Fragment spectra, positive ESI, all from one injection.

add_spectrum(id="F1", selected_ion_mz=268.1909, charge_state="1+", peak_mz=[95.0856, 133.1011, 152.1070, 175.1119, 187.1486, 205.1953, 208.1698, 215.1434, 233.1536, 236.1285, 237.0892, 250.1887, 251.1642, 268.1902], h=[870, 993, 2052, 778, 939, 895, 10000, 2856, 2683, 964, 1029, 1055, 979, 2084], label=["C7H11+ (loss of C8H15NO3)", "C10H13+ (loss of C5H13NO3)", "C9H14NO+ (loss of C6H12O2)", "C12H15O+ (loss of C3H11NO2)", "C14H19+ (loss of CH7NO3)", "", "C13H22NO+ (loss of C2H4O2)", "C15H19O+ (loss of 2 H2O + NH3)", "C15H21O2+ (loss of H2O + NH3)", "", "", "", "C15H23O3+ (loss of NH3)", "C15H26NO3+ (precursor)"])
Interpretation: Ion formula C15H26NO3+; adduct and structure open. It comes off at 19.2 min.

add_spectrum(id="F2", selected_ion_mz=386.2537, charge_state="1+", peak_mz=[109.1013, 127.1119, 152.1096, 155.1070, 173.1174, 179.1069, 270.2886, 274.1459, 280.3069, 304.1719, 351.2176, 369.2277, 386.2550], h=[10000, 6670, 303, 908, 3489, 1550, 300, 334, 323, 458, 423, 3665, 457], label=["C8H13+", "C8H15O+", "", "C9H15O2+", "C9H17O3+", "C11H15O2+", "", "", "", "", "C20H31O5+ (loss of H2O + NH3)", "C20H33O6+ (loss of NH3)", "C20H36NO6+ (precursor)"])
Interpretation: C20H36NO6+; most likely C20H32O6 as [M+NH4]+. No structure assigned. It comes off at 19.2 min.

add_spectrum(id="F3", selected_ion_mz=193.1588, charge_state="1+", peak_mz=[59.0494, 83.0493, 95.0856, 105.0700, 119.0857, 121.1013, 133.1015, 135.1170, 137.0600, 137.0964, 147.1169, 175.0753, 175.1484, 193.1590], h=[1770, 682, 526, 413, 578, 390, 543, 1385, 367, 783, 386, 855, 1777, 10000], label=["C3H7O+ (loss of C10H14)", "C5H7O+ (loss of C8H14)", "C7H11+ (loss of C6H10O)", "C8H9+ (loss of C5H12O)", "C9H11+ (loss of C4H10O)", "", "C10H13+ (loss of C3H8O)", "C10H15+ (loss of C3H6O)", "", "C9H13O+ (loss of C4H8)", "C11H15+ (loss of C2H6O)", "", "C13H19+ (loss of H2O)", "C13H21O+ (precursor)"])
Interpretation: C13H21O+; most likely C13H20O as [M+H]+. No structure assigned. It comes off at 19.3 min.
Chance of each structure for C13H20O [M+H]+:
  Ionone, CC(=O)C=CC1C(C)=CCCC1(C)C: 30%
  pseudoionone, CC(=O)C=CC=C(C)CCC=C(C)C: 5%
  not listed: 65%

add_spectrum(id="F4", selected_ion_mz=303.2531, charge_state="1+", peak_mz=[81.0700, 95.0856, 97.1014, 109.1013, 119.0860, 121.1014, 133.1013, 135.1171, 147.1172, 161.1326, 217.1956, 235.2060, 267.2320, 285.2411], h=[1415, 2756, 1345, 2568, 1456, 1715, 2241, 2284, 1503, 2712, 10000, 8794, 1770, 1190], label=["C6H9+", "C7H11+", "C7H13+", "C8H13+ (loss of C9H22O4)", "C9H11+ (loss of C8H24O4)", "", "C10H13+ (loss of C7H22O4)", "C10H15+ (loss of C7H20O4)", "C11H15+ (loss of C6H20O4)", "C12H17+ (loss of C5H18O4)", "C16H25+ (loss of CH10O4)", "C16H27O+ (loss of CH8O3)", "C17H31O2+ (loss of 2 H2O)", ""])
Interpretation: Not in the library, but it fragments like Nephrosteranic acid (CCCCCCCCCCCC1OC(=O)C(C)C1C(=O)O) offset by +4.0313 = +H4. Likely C17H34O4, observed as [M+H]+. The scaffold is a hypothesis. It comes off at 19.3 min.

add_spectrum(id="F5", selected_ion_mz=321.2061, charge_state="1+", peak_mz=[107.0856, 135.0808, 147.0804, 149.0964, 159.1173, 161.0968, 173.0966, 205.1227, 243.1745, 253.1596, 261.1852, 271.1691, 289.1801, 321.2046], h=[797, 729, 1947, 540, 632, 625, 1072, 762, 649, 865, 1826, 2139, 10000, 4163], label=["C8H11+", "C9H11O+ (loss of C10H18O3)", "C10H11O+ (loss of C9H18O3)", "C10H13O+ (loss of C9H16O3)", "C12H15+ (loss of C7H14O4)", "C11H13O+ (loss of C8H16O3)", "C12H13O+ (loss of C7H16O3)", "C13H17O2+ (loss of C6H12O2)", "C17H23O+ (loss of C2H6O3)", "C18H21O+ (loss of CH8O3)", "C17H25O2+ (loss of C2H4O2)", "C18H23O2+ (loss of CH6O2)", "C18H25O3+ (loss of CH4O)", "C19H29O4+ (precursor)"])
Interpretation: C19H29O4+; most likely C19H28O4 as [M+H]+. No structure assigned. It comes off at 19.3 min.

add_spectrum(id="F6", selected_ion_mz=305.2112, charge_state="1+", peak_mz=[95.0857, 107.0858, 121.1015, 131.0858, 133.1013, 145.1015, 147.0806, 161.0963, 191.1435, 245.1904, 255.1749, 273.1852, 287.1645, 305.2101], h=[1470, 1364, 1709, 1802, 1772, 1447, 1405, 1422, 1711, 2122, 1465, 10000, 1454, 5068], label=["C7H11+", "C8H11+ (loss of C11H18O3)", "", "C10H11+ (loss of C9H18O3)", "C10H13+ (loss of C9H16O3)", "C11H13+ (loss of C8H16O3)", "C10H11O+ (loss of C9H18O2)", "C11H13O+ (loss of C8H16O2)", "C13H19O+ (loss of C6H10O2)", "C17H25O+ (loss of C2H4O2)", "C18H23O+ (loss of CH6O2)", "C18H25O2+ (loss of CH4O)", "", "C19H29O3+ (precursor)"])
Interpretation: Ion formula C19H29O3+; adduct and structure open. It comes off at 19.3 min.
Chance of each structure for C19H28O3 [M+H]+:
  CCC=CC=C1C(=O)C=CC1CCCCCCCC(=O)OC: 12%
  not listed: 88%

add_spectrum(id="F7", selected_ion_mz=202.1802, charge_state="1+", peak_mz=[57.0702, 69.0701, 83.0856, 97.0649, 111.0806, 115.0755, 121.1012, 125.0961, 129.0912, 149.1327, 167.1068, 167.1432, 170.1176, 185.1538], h=[908, 719, 1530, 823, 1138, 981, 802, 699, 1208, 7383, 690, 10000, 670, 7671], label=["C4H9+ (loss of C7H15NO2)", "C5H9+ (loss of C6H15NO2)", "C6H11+ (loss of C5H13NO2)", "C6H9O+ (loss of C5H15NO)", "C7H11O+ (loss of C4H13NO)", "C6H11O2+ (loss of C5H13N)", "", "C8H13O+ (loss of C3H11NO)", "C7H13O2+ (loss of C4H11N)", "C11H17+ (loss of 2 H2O + NH3)", "", "C11H19O+ (loss of H2O + NH3)", "", "C11H21O2+ (loss of NH3)"])
Interpretation: Ion formula C11H24NO2+; adduct and structure open. It comes off at 19.3 min.

add_spectrum(id="F8", selected_ion_mz=349.2407, charge_state="1+", peak_mz=[69.0700, 81.0700, 83.0856, 95.0856, 97.1014, 109.1012, 111.1169, 121.1013, 127.1119, 133.1014, 217.1953, 235.2059, 271.2267, 349.2393], h=[1904, 1729, 2478, 3137, 2566, 3198, 2073, 1862, 2211, 2698, 7275, 6055, 3196, 10000], label=["C5H9+", "C6H9+", "C6H11+", "C7H11+", "C7H13+", "C8H13+", "C8H15+", "", "C8H15O+", "C10H13+", "C16H25+ (loss of C2H12O4S)", "C16H27O+ (loss of C2H10O3S)", "C16H31O3+ (loss of C2H6OS)", "C18H37O4S+ (precursor)"])
Interpretation: Formula C18H36O4S ([M+H]+), rings plus double bonds: 1. No structure assigned. It comes off at 19.4 min.

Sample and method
Listed for the study as a whole: Synechococcus, environmental samples
Mass spectrometer: Q Exactive HF
Preparation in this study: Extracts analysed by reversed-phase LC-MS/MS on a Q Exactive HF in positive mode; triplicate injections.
Sample metadata: method: positive mode LC-MS/MS, Q Exactive HF; material: algae extract
Title: DOM Interlab-LCMS 2021 - Lab24
Repository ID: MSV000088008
